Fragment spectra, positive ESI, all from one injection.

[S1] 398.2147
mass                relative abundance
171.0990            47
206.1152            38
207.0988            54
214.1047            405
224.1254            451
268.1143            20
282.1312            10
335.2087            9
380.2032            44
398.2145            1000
Likely formula C18H33NO7 ([M+Na]+, ion C18H33NNaO7+). Estimated probability 0.84. tR 9.4 min.
Annotated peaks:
  398.2145 precursor
  380.2032 C18H31NNaO6+ (loss of H2O)
  268.1143 C11H19NNaO5+ (loss of C7H14O2)
  224.1254 C10H19NNaO3+ (loss of C8H14O4)
  214.1047 C8H17NNaO4+ (loss of C10H16O3)
  207.0988 C10H16NaO3+ (loss of C8H17NO4)
  206.1152 C10H17NNaO2+ (loss of C8H16O5)
  171.0990 C7H16NaO3+

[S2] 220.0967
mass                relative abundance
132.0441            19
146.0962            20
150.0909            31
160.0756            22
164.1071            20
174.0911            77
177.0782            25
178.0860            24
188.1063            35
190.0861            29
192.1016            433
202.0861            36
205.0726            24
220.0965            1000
Composition C12H14NO3+; not identified further. Estimated probability 1.00. tR 4.3 min.
Annotated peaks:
  220.0965 precursor
  202.0861 C12H12NO2+ (loss of H2O)
  192.1016 C11H14NO2+ (loss of CO)
  190.0861 C11H12NO2+ (loss of CH2O)
  178.0860 C10H12NO2+ (loss of C2H2O)
  174.0911 C11H12NO+ (loss of CH2O2)
  164.1071 C10H14NO+ (loss of C2O2)
  160.0756 C10H10NO+ (loss of C2H4O2)
  150.0909 C9H12NO+ (loss of C3H2O2)
  146.0962 C10H12N+ (loss of C2H2O3)
  132.0441 C8H6NO+ (loss of C4H8O2)

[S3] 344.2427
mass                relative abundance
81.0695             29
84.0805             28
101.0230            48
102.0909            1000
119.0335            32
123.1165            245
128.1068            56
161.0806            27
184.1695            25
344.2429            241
Likely formula C18H33NO5 ([M+H]+, ion C18H34NO5+). Class: Fatty Acyls. Estimated probability 0.98. tR 5.8 min.
Annotated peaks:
  344.2429 precursor
  128.1068 C7H14NO+
  123.1165 C9H15+
  102.0909 C5H12NO+
  101.0230 C4H5O3+
Chance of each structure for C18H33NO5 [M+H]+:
  CCCOC(=O)CCC(=O)OC1CC(C)(C)N(CCO)C(C)(C)C1 (in silico) 0.07
  CC(C)OC(=O)CCC(=O)OC1CC(C)(C)N(CCO)C(C)(C)C1 (in silico) 0.04
  none of these 0.89

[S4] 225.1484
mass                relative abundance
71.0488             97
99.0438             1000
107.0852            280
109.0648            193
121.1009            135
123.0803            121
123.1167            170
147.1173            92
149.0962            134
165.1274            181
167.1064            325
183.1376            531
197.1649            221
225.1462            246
Composition C13H21O3+; not identified further. Estimated probability 1.00. tR 7.5 min.
Annotated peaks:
  225.1462 precursor
  183.1376 C11H19O2+ (loss of C2H2O)
  167.1064 C10H15O2+ (loss of C3H6O)
  165.1274 C11H17O+ (loss of C2H4O2)
  149.0962 C10H13O+ (loss of C3H8O2)
  147.1173 C11H15+ (loss of C2H6O3)
  123.1167 C9H15+ (loss of C4H6O3)
  123.0803 C8H11O+ (loss of C5H10O2)
  121.1009 C9H13+ (loss of C4H8O3)
  109.0648 C7H9O+ (loss of C6H12O2)
  107.0852 C8H11+ (loss of C5H10O3)
  99.0438 C5H7O2+ (loss of C8H14O)
  71.0488 C4H7O+ (loss of C9H14O2)

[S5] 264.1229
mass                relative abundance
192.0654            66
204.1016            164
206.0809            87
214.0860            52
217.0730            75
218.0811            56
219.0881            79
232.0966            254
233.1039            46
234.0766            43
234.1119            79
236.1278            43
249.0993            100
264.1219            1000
Composition C14H18NO4+; not identified further. Estimated probability 0.99. tR 7.6 min.
Annotated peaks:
  264.1219 precursor
  249.0993 C13H15NO4+•
  236.1278 C13H18NO3+ (loss of CO)
  234.1119 C13H16NO3+ (loss of CH2O)
  233.1039 C13H15NO3+•
  232.0966 C13H14NO3+ (loss of CH4O)
  219.0881 C12H13NO3+•
  218.0811 C12H12NO3+ (loss of C2H6O)
  217.0730 C12H11NO3+•
  214.0860 C13H12NO2+ (loss of CH6O2)
  206.0809 C11H12NO3+ (loss of C3H6O)
  204.1016 C12H14NO2+ (loss of C2H4O2)
  192.0654 C10H10NO3+ (loss of C4H8O)

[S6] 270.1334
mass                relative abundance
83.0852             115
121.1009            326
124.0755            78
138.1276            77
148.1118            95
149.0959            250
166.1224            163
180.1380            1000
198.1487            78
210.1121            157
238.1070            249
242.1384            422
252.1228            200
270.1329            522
Composition C13H20NO5+; not identified further. Estimated probability 0.99. tR 10.4 min.
Annotated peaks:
  270.1329 precursor
  252.1228 C13H18NO4+ (loss of H2O)
  242.1384 C12H20NO4+ (loss of CO)
  238.1070 C12H16NO4+ (loss of CH4O)
  210.1121 C11H16NO3+ (loss of C2H4O2)
  198.1487 C11H20NO2+ (loss of C2O3)
  180.1380 C11H18NO+ (loss of C2H2O4)
  166.1224 C10H16NO+ (loss of C3H4O4)
  149.0959 C10H13O+ (loss of C3H7NO4)
  148.1118 C10H14N+ (loss of C3H6O5)
  138.1276 C9H16N+ (loss of C4H4O5)
  124.0755 C7H10NO+ (loss of C6H10O4)
  121.1009 C9H13+ (loss of C4H7NO5)
  83.0852 C6H11+ (loss of C7H9NO5)

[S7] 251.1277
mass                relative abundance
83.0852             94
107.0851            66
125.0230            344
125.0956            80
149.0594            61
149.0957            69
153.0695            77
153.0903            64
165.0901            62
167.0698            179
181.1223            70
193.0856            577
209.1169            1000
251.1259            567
Likely formula C14H18O4 ([M+H]+, ion C14H19O4+). Estimated probability 0.82. tR 10.6 min.
Annotated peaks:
  251.1259 precursor
  209.1169 C12H17O3+ (loss of C2H2O)
  193.0856 C11H13O3+ (loss of C3H6O)
  181.1223 C11H17O2+ (loss of C3H2O2)
  167.0698 C9H11O3+ (loss of C5H8O)
  165.0901 C10H13O2+ (loss of C4H6O2)
  153.0903 C9H13O2+ (loss of C5H6O2)
  153.0695 C12H9+ (loss of C2H10O4)
  149.0957 C10H13O+ (loss of C4H6O3)
  149.0594 C9H9O2+ (loss of C5H10O2)
  125.0956 C8H13O+ (loss of C6H6O3)
  125.0230 C6H5O3+ (loss of C8H14O)
  107.0851 C8H11+ (loss of C6H8O4)
  83.0852 C6H11+ (loss of C8H8O4)

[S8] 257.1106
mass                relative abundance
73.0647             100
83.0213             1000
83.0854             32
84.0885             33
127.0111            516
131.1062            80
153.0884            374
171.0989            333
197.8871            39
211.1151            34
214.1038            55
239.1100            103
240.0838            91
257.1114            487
Likely formula C9H18N2O5 ([M+Na]+, ion C9H18N2NaO5+). Class: Carboxylic acids and derivatives. Estimated probability 0.96. tR 5.6 min.
Annotated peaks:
  257.1114 precursor
  240.0838 C9H15NNaO5+ (loss of NH3)
  214.1038 C8H17NNaO4+ (loss of HNCO)
  171.0989 C7H16NaO3+ (loss of C2H2N2O2)
  153.0884 C7H14NaO2+ (loss of C2H4N2O3)
  131.1062 C7H15O2+ (loss of C2H3N2NaO3)
  127.0111 C2H4N2NaO3+ (loss of C7H14O2)
  73.0647 C4H9O+ (loss of C5H9N2NaO4)

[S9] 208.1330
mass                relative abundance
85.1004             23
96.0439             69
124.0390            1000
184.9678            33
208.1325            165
Composition C12H18NO2+; not identified further. Class: Pyridines and derivatives. Estimated probability 0.99. tR 3.0 min.
Annotated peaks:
  208.1325 precursor
  124.0390 C6H6NO2+ (loss of C6H12)
  96.0439 C5H6NO+ (loss of C7H12O)

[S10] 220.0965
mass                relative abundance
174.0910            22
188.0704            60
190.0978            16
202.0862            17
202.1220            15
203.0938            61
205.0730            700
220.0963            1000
Composition C12H14NO3+; not identified further. Estimated probability 0.99. tR 10.3 min.
Annotated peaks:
  220.0963 precursor
  205.0730 C11H11NO3+•
  188.0704 C11H10NO2+ (loss of CH4O)

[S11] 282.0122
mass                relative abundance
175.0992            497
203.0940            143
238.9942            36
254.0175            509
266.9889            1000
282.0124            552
Likely formula C12H12BrNO2 ([M+H]+, ion C12H13BrNO2+). Class: Indoles and derivatives. Estimated probability 0.99. tR 7.7 min.
Annotated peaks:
  282.0124 precursor
  266.9889 C11H10BrNO2+•
  254.0175 C11H13BrNO+ (loss of CO)
  203.0940 C12H13NO2+•
  175.0992 C11H13NO+•

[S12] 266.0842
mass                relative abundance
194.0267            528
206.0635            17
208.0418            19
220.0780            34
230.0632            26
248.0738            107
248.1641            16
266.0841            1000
Composition C13H16NO3S+; not identified further. Estimated probability 0.99. tR 1.1 min.
Annotated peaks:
  266.0841 precursor
  248.0738 C13H14NO2S+ (loss of H2O)
  230.0632 C13H12NOS+ (loss of 2 H2O)
  220.0780 C12H14NOS+ (loss of CH2O2)
  194.0267 C9H8NO2S+ (loss of C4H8O)

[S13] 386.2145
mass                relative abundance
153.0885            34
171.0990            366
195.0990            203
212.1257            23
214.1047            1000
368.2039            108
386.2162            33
Level 4: C17H33NNaO7+. tR 10.8 min.
Annotated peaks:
  386.2162 precursor
  368.2039 C17H31NNaO6+ (loss of H2O)
  214.1047 C8H17NNaO4+ (loss of C9H16O3)
  195.0990 C9H16NaO3+ (loss of C8H17NO4)
  171.0990 C7H16NaO3+

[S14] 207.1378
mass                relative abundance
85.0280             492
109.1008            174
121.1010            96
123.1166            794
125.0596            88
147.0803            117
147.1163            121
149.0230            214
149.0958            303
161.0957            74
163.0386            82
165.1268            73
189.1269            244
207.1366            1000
Composition C13H19O2+; not identified further. Estimated probability 0.99. tR 5.9 min.
Annotated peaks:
  207.1366 precursor
  189.1269 C13H17O+ (loss of H2O)
  165.1268 C11H17O+ (loss of C2H2O)
  161.0957 C11H13O+ (loss of C2H6O)
  149.0958 C10H13O+ (loss of C3H6O)
  147.1163 C11H15+ (loss of C2H4O2)
  147.0803 C10H11O+ (loss of C3H8O)
  125.0596 C7H9O2+ (loss of C6H10)
  123.1166 C9H15+ (loss of C4H4O2)
  121.1010 C9H13+ (loss of C4H6O2)
  109.1008 C8H13+ (loss of C5H6O2)
  85.0280 C4H5O2+ (loss of C9H14)

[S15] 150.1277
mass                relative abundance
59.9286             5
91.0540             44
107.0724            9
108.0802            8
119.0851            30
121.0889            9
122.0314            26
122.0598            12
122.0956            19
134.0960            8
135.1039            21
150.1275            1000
Composition C10H16N+; not identified further. Estimated probability 1.00. tR 3.0 min.
Annotated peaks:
  150.1275 precursor
  135.1039 C9H13N+•
  134.0960 C9H12N+ (loss of CH4)
  122.0956 C8H12N+ (loss of C2H4)
  119.0851 C9H11+ (loss of CH5N)
  108.0802 C7H10N+ (loss of C3H6)
  107.0724 C7H9N+•
  91.0540 C7H7+ (loss of C3H9N)

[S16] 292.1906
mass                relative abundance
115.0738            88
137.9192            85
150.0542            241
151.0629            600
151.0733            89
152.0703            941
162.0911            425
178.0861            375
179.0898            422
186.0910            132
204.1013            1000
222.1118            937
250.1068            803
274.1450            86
Composition C17H26NO3+; not identified further. Estimated probability 0.95. tR 10.0 min.
Annotated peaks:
  222.1118 C12H16NO3+ (loss of C5H10)
  204.1013 C12H14NO2+ (loss of C5H12O)
  178.0861 C10H12NO2+ (loss of C7H14O)
  162.0911 C10H12NO+ (loss of C7H14O2)
  152.0703 C8H10NO2+ (loss of C9H16O)
  151.0629 C8H9NO2+•
  150.0542 C8H8NO2+ (loss of C9H18O)

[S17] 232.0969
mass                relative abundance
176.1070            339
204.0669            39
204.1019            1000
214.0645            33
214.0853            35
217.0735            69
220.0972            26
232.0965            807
Ion formula probably C13H14NO3+. Estimated probability 0.54. tR 7.7 min.
Annotated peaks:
  232.0965 precursor
  204.1019 C12H14NO2+ (loss of CO)
  176.1070 C11H14NO+ (loss of C2O2)

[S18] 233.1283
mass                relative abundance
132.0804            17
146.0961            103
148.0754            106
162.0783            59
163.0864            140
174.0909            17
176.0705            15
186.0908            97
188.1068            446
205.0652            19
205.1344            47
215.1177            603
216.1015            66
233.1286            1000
Likely formula C13H16N2O2 ([M+H]+, ion C13H17N2O2+). Estimated probability 0.75. tR 4.0 min.
Annotated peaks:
  233.1286 precursor
  216.1015 C13H14NO2+ (loss of NH3)
  215.1177 C13H15N2O+ (loss of H2O)
  188.1068 C12H14NO+ (loss of CH3NO)
  186.0908 C12H12NO+ (loss of CH5NO)
  163.0864 C9H11N2O+ (loss of C4H6O)
  148.0754 C9H10NO+ (loss of C4H7NO)
  146.0961 C10H12N+ (loss of C3H5NO2)

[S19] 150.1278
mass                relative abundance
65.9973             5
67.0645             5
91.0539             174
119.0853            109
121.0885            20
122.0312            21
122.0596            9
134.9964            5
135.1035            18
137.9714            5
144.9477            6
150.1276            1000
Composition C10H16N+; not identified further. Class: Benzene and substituted derivatives. Estimated probability 1.00. tR 2.6 min.
Annotated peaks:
  150.1276 precursor
  135.1035 C9H13N+•
  119.0853 C9H11+ (loss of CH5N)
  91.0539 C7H7+ (loss of C3H9N)

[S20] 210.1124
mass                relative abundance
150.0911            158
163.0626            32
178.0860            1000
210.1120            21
Likely formula C11H15NO3 ([M+H]+, ion C11H16NO3+). Estimated probability 0.92. tR 8.0 min.
Annotated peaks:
  210.1120 precursor
  178.0860 C10H12NO2+ (loss of CH4O)
  150.0911 C9H12NO+ (loss of C2H4O2)

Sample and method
Instrument: Q Exactive
Run details: run type: blank
Dataset: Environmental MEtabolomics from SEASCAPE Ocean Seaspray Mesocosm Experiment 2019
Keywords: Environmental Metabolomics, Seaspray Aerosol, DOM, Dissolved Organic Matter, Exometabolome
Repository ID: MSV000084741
